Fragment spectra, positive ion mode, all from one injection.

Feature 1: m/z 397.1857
s [over 20%]: 165.0549 [C9H9O3+]; 235.1326 [C14H19O3+ (C6H10O5 lost)]; 247.1328 [C15H19O3+ (C5H10O5 lost)]; 277.1434 [C16H21O4+ (C4H8O4 lost)]; 301.1432 [C18H21O4+ (C2H8O4 lost)]; 302.1467; 331.1537 [C19H23O5+ (CH6O3 lost)]; 343.1539 [C20H23O5+ (3 H2O lost)]; 397.1884 [precursor]
m [5 to 20%]: 136.0428
Call: The ion is C20H29O8+. It comes off at 3.8 min.

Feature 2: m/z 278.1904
s [over 20%]: 91.0547 [C7H7+ (C13H17N lost)]; 105.0703 [C8H9+ (C12H15N lost)]; 117.0701 [C9H9+ (C11H15N lost)]; 233.1325 [C18H17+ (C2H7N lost)]; 278.1902 [precursor]
m [5 to 20%]: 84.0813 [C5H10N+ (C15H14 lost)]; 155.0855 [C12H11+ (C8H13N lost)]; 191.0855 [C15H11+ (C5H13N lost)]; 218.1087 [C17H14+•]; 234.1357
Call: [M+H]+ of C20H23N. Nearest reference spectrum Amitriptyline, CN(C)CCC=C1c2ccccc2CCc2ccccc21; the fit is partial, so an isomer is as likely. It comes off at 3.8 min.

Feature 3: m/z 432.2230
s [over 20%]: 235.1328 [C14H19O3+ (C6H15NO6 lost)]; 253.1434 [C14H21O4+ (C6H13NO5 lost)]
m [5 to 20%]: 123.0442 [C7H7O2+]; 155.0703 [C8H11O3+]; 236.1362; 254.1467
w [up to 5%]: 85.0290 [C4H5O2+]; 149.0597; 173.0809 [C8H13O4+]; 177.0545 [C10H9O3+]
Call: Likely formula C20H30O9 ([M+NH4]+, ion C20H34NO9+). Class: Organooxygen compounds. It comes off at 3.8 min.
Candidates for C20H30O9 [M+NH4]+, with the chance of each: CCCCCCCc1cc(OC2OC(CO)C(O)C(O)C2O)cc(O)c1C(=O)O (in silico) 15%; CCCCCCCc1cc(O)cc(OC2OC(CO)C(O)C(O)C2O)c1C(=O)O (in silico) 3%; not listed 82%

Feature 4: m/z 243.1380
s [over 20%]: 131.0856 [C10H11+ (C6H8O2 lost)]; 132.0937 [C10H12+•]; 183.1168 [C14H15+ (C2H4O2 lost)]; 197.1324 [C15H17+ (CH2O2 lost)]; 225.1273 [C16H17O+ (H2O lost)]; 243.1378 [precursor]
m [5 to 20%]: 117.0701 [C9H9+ (C7H10O2 lost)]; 155.0855 [C12H11+ (C4H8O2 lost)]; 157.1012 [C12H13+ (C4H6O2 lost)]; 215.1430 [C15H19O+ (CO lost)]
Call: The ion is C16H19O2+. It comes off at 3.8 min.

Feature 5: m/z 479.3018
s [over 20%]: 85.0290 [C4H5O2+]; 97.0289 [C5H5O2+]; 97.0652 [C6H9O+]; 109.0651 [C7H9O+]; 127.0391 [C6H7O3+]; 145.0496 [C6H9O4+]; 281.2262 [C21H29+ (C6H14O7 lost)]; 299.2367 [C21H31O+ (C6H12O6 lost)]; 300.2400; 479.3002 [precursor]
Call: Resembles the [M+H]+ spectrum of testosterone glucoside (CC12CCC(=O)C=C1CCC1C2CCC2(C)C(OC3OC(CO)C(O)C(O)C3O)CCC12, m/z 451.2690); the precursor differs by +C2H4. So [M+H]+ of C27H42O7. Treat the relationship as a lead only. It comes off at 3.7 min.

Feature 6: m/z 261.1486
s [over 20%]: 105.0703 [C8H9+ (C8H12O3 lost)]; 107.0859 [C8H11+ (C8H10O3 lost)]; 111.0444 [C6H7O2+ (C10H14O lost)]; 131.0857 [C10H11+ (C6H10O3 lost)]; 145.1012 [C11H13+ (C5H8O3 lost)]; 197.1325 [C15H17+ (CH2O2 + H2O lost)]; 201.1274 [C14H17O+ (C2H4O2 lost)]; 215.1430 [C15H19O+ (CH2O2 lost)]; 243.1378 [C16H19O2+ (H2O lost)]; 261.1485 [precursor]
Call: The ion is C16H21O3+. It comes off at 3.8 min.

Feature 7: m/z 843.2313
s [over 20%]: 343.0788 [C16H16NaO7+]; 537.1371 [C26H26NaO11+]; 843.2314 [precursor]
m [5 to 20%]: 177.0547 [C10H9O3+]; 329.0842 [C12H18NaO9+]; 344.0821; 538.1414
w [up to 5%]: 145.0303; 147.0444 [C9H7O2+]; 555.1474 [C26H28NaO12+]
Call: [M+Na]+ of C38H44O20: Smiglaside C (Not validated), COc1cc(C=CC(=O)OCC2OC(CO)(OC3OC(COC(C)=O)C(OC(C)=O)C(O)C3OC(C)=O)C(OC(=O)C=Cc3ccc(O)c(OC)c3)C2O)ccc1O, or an isomer much like it. Class: Carboxylic acids and derivatives. It comes off at 3.7 min.
Candidates for C38H44O20 [M+Na]+, with the chance of each: Smiglaside C (Not validated), COc1cc(C=CC(=O)OCC2OC(CO)(OC3OC(COC(C)=O)C(OC(C)=O)C(O)C3OC(C)=O)C(OC(=O)C=Cc3ccc(O)c(OC)c3)C2O)ccc1O 42%; COc1cc(C=CC(=O)OCC2OC(COC(C)=O)(OC3OC(COC(C)=O)C(O)C(O)C3OC(C)=O)C(OC(=O)C=Cc3ccc(O)c(OC)c3)C2O)ccc1O 4%; not listed 54%

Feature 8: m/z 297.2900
s [over 20%]: 167.1431 [C11H19O+ (C7H18N2 lost)]; 238.2164 [C15H28NO+ (C3H9N lost)]; 239.2198; 297.2899 [precursor]
w [up to 5%]: 83.0861 [C6H11+]; 107.0859; 109.1015 [C8H13+ (C10H24N2O lost)]; 111.0808; 149.1324; 168.1464
Call: The ion is C18H37N2O+. It comes off at 3.8 min.

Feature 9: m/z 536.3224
s [over 20%]: 236.1129 [C9H18NO6+]
m [5 to 20%]: 147.1168 [C11H15+]; 158.0814 [C7H12NO3+]; 176.0919 [C7H14NO4+]; 177.0549 [C10H9O3+]; 236.1533; 237.1163; 255.2106 [C19H27+]; 518.3118 [C29H44NO7+ (H2O lost)]; 536.3213 [precursor]
Call: Level 4: C29H45NO8 | [M+H]+. It comes off at 3.7 min.

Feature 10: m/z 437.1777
s [over 20%]: 177.0547 [C10H9O3+]; 185.0422 [C6H10NaO5+]; 203.0527 [C6H12NaO6+]; 257.1147 [C14H18NaO3+ (C6H12O6 lost)]; 275.1254 [C14H20NaO4+ (C6H10O5 lost)]; 437.1779 [precursor]
m [5 to 20%]: 85.0290 [C4H5O2+]; 145.0285 [C9H5O2+]; 258.1181; 276.1291
Call: Likely formula C20H30O9 ([M+Na]+, ion C20H30NaO9+). It comes off at 3.8 min.

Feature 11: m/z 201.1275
s [over 20%]: 117.0703 [C9H9+ (C5H8O lost)]; 131.0857 [C10H11+ (C4H6O lost)]; 145.0649 [C10H9O+ (C4H8 lost)]; 145.1012 [C11H13+ (C3H4O lost)]; 157.1013 [C12H13+ (C2H4O lost)]; 159.0805 [C11H11O+ (C3H6 lost)]; 159.1169 [C12H15+ (C2H2O lost)]; 173.1325 [C13H17+ (CO lost)]; 201.1275 [precursor]
m [5 to 20%]: 143.0857 [C11H11+ (C3H6O lost)]
Call: The ion is C14H17O+. Co-elutes with scan 6, which gives this ion as a fragment: possibly formed in the source. It comes off at 3.8 min.

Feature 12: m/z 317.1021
s [over 20%]: 121.0286 [C7H5O2+ (C10H12O4 lost)]; 181.0495 [C9H9O4+ (C8H8O2 lost)]
m [5 to 20%]: 122.0319; 182.0529; 299.0912 [C17H15O5+ (H2O lost)]; 317.1017 [precursor]
w [up to 5%]: 155.0702; 163.0389; 179.0703 [C10H11O3+ (C7H6O3 lost)]; 300.0947
Call: The ion is C17H17O6+. It comes off at 3.7 min.

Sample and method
Organism or sample type: Zea mays
MS platform: Q-Exactive
Method: Q-Exactive LC-MS/MS
Health: healthy
Project: 3D-Maize I
Keywords: Maize, Metabolomics, LC-MS/MS
